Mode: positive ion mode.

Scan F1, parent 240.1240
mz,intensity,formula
82.065,12,C5H8N+
110.059,18,C6H8NO+
138.056,34,C7H8NO2+
148.112,20,C10H14N+ (loss of C2H4O4)
164.071,7,C9H10NO2+ (loss of C3H8O2)
176.110,6,
194.118,100,C11H16NO2+ (loss of CH2O2)
195.123,9,
222.115,31,
240.126,6,C12H18NO4+ (precursor)
Call: Likely formula C12H17NO4 ([M+H]+, ion C12H18NO4+). Confidence 0.96. It comes off at 4.8 min.

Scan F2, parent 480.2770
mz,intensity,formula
126.022,42,C2H8NO3S+
159.114,11,
208.064,15,C7H14NO4S+
320.240,9,
337.255,16,
355.263,12,C24H35O2+
462.266,48,C26H40NO4S+ (loss of H2O)
463.272,11,
478.221,9,
480.279,100,C26H42NO5S+ (precursor)
Call: Ion formula C26H42NO5S+; adduct and structure open. May be an in-source fragment. Confidence 0.97. It comes off at 5.0 min.

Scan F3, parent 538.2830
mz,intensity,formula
148.005,67,C2H7NNaO3S+
413.271,15,
462.266,10,
464.279,10,
484.250,22,
500.216,10,
502.260,29,
520.269,24,C26H43NNaO6S+ (loss of H2O)
536.237,10,
538.279,100,C26H45NNaO7S+ (precursor)
Call: Formula C26H45NO7S, ion [M+Na]+. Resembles Taurocholic acid (CC(CCC(=O)NCCS(=O)(=O)O)C1CCC2C3C(O)CC4CC(O)CCC4(C)C3CC(O)C12C) but not peak for peak; possibly an isomer. The isomer taurohyocholic acid (CC(CCC(=O)NCCS(=O)(=O)O)C1CCC2C3C(O)C(O)C4CC(O)CCC4(C)C3CCC12C) fits about as well. It comes off at 5.6 min.

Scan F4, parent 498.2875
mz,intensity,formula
208.062,20,C10H10NO4+
213.167,23,C13H25S+
227.142,32,C16H19O+
337.258,36,
462.267,100,C26H40NO4S+ (loss of 2 H2O)
463.273,44,
464.279,62,
465.199,21,
465.286,26,
480.279,57,C26H42NO5S+ (loss of H2O)
Call: [M+H-H2O]+ of C26H45NO7S: Taurocholic acid, CC(CCC(=O)NCCS(=O)(=O)O)C1CCC2C3C(O)CC4CC(O)CCC4(C)C3CC(O)C12C, or an isomer much like it. Confidence 0.93. It comes off at 5.8 min.
Possible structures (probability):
0.44 Taurocholic acid, CC(CCC(=O)NCCS(=O)(=O)O)C1CCC2C3C(O)CC4CC(O)CCC4(C)C3CC(O)C12C as [M+H-H2O]+
0.03 CC(CCC(=O)NCCS(=O)(=O)O)C1CCC2C3=CCC4CC(O)CCC4(C)C3CC(O)C21C as [M+H]+ (in silico)
0.53 not listed

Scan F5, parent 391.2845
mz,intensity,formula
133.104,8,
149.022,6,
199.151,8,
213.164,14,C16H21+
214.166,6,
245.156,11,
355.266,100,C24H35O2+ (loss of 2 H2O)
356.264,15,
373.272,12,C24H37O3+ (loss of H2O)
389.241,6,
Call: Ion formula C24H39O4+; adduct and structure open. Class: Steroids and steroid derivatives. Confidence 1.00. It comes off at 6.6 min.

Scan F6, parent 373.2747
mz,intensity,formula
145.103,14,C11H13+
199.147,12,C15H19+
237.168,14,
240.183,13,
241.202,12,
245.153,17,C16H21O2+
316.121,12,
355.262,100,C24H35O2+ (loss of H2O)
356.260,14,
373.273,71,C24H37O3+ (precursor)
Call: Ion formula C24H37O3+; adduct and structure open. May be an in-source fragment. Confidence 0.99. It comes off at 6.6 min.

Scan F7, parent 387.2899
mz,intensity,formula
157.103,18,
171.117,19,C13H15+
187.145,14,
213.156,14,
239.187,17,
327.231,13,C22H31O2+ (loss of C3H8O)
337.248,16,
369.279,100,C25H37O2+ (loss of H2O)
370.285,14,
387.285,34,
Call: Ion formula C25H39O3+; adduct and structure open. Confidence 0.97. It comes off at 7.4 min.

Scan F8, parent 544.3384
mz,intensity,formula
86.096,6,C5H12N+
104.107,29,C5H14NO+
146.982,4,
184.074,77,C5H15NO4P+
185.075,5,
483.248,26,
484.253,9,
526.335,4,
542.325,47,
544.340,100,C28H51NO7P+ (precursor)
Call: Lipid LPC 20:4 (C28H50NO7P, [M+H]+); chains and positions are not fixed. Confidence 0.90. It comes off at 8.0 min.

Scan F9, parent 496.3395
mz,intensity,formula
104.107,19,C5H14NO+
124.999,5,C2H6O4P+
159.115,5,
184.074,100,C5H15NO4P+
306.186,4,
325.925,5,
425.025,5,
482.210,5,
494.117,7,
496.339,78,C24H51NO7P+ (precursor)
Call: [M+H]+ of LPC 16:0, C24H50NO7P (rule-based lipid annotation). It comes off at 8.3 min.

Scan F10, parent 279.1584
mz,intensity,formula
149.023,100,C8H5O3+
151.009,10,
151.028,9,
167.036,19,
182.070,9,
184.916,9,
203.060,10,
205.089,12,
211.207,9,
252.086,9,
Call: Likely formula C16H22O4 ([M+H]+, ion C16H23O4+). Class: Benzene and substituted derivatives. Confidence 0.94. It comes off at 8.7 min.
Possible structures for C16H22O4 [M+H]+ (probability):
0.15 Dibutyl phthalate, CCCCOC(=O)c1ccccc1C(=O)OCCCC
0.04 Diisobutyl phthalate, CC(C)COC(=O)c1ccccc1C(=O)OCC(C)C
0.81 not listed

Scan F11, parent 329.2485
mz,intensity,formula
95.087,5,C7H11+
105.071,5,C8H9+
161.137,7,
173.100,6,
173.132,5,C13H17+
201.165,6,C15H21+
215.180,13,C16H23+
283.208,5,C20H27O+ (loss of C2H6O)
311.239,12,C22H31O+ (loss of H2O)
329.249,100,C22H33O2+ (precursor)
Call: Ion formula C22H33O2+; adduct and structure open. Confidence 1.00. It comes off at 10.0 min.

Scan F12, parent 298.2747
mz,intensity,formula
85.097,5,
89.061,7,
99.118,5,C7H15+
177.150,4,
215.203,6,
239.238,24,C16H31O+ (loss of C2H5NO)
257.248,100,C16H33O2+ (loss of C2H3N)
258.262,8,
275.258,21,
276.260,6,
Call: Ion formula C18H36NO2+; adduct and structure open. Confidence 0.99. It comes off at 10.7 min.

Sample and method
Organism: Mus musculus
Instrument: maXis
Treatment: saline, Streptococcus
Material: liver
Data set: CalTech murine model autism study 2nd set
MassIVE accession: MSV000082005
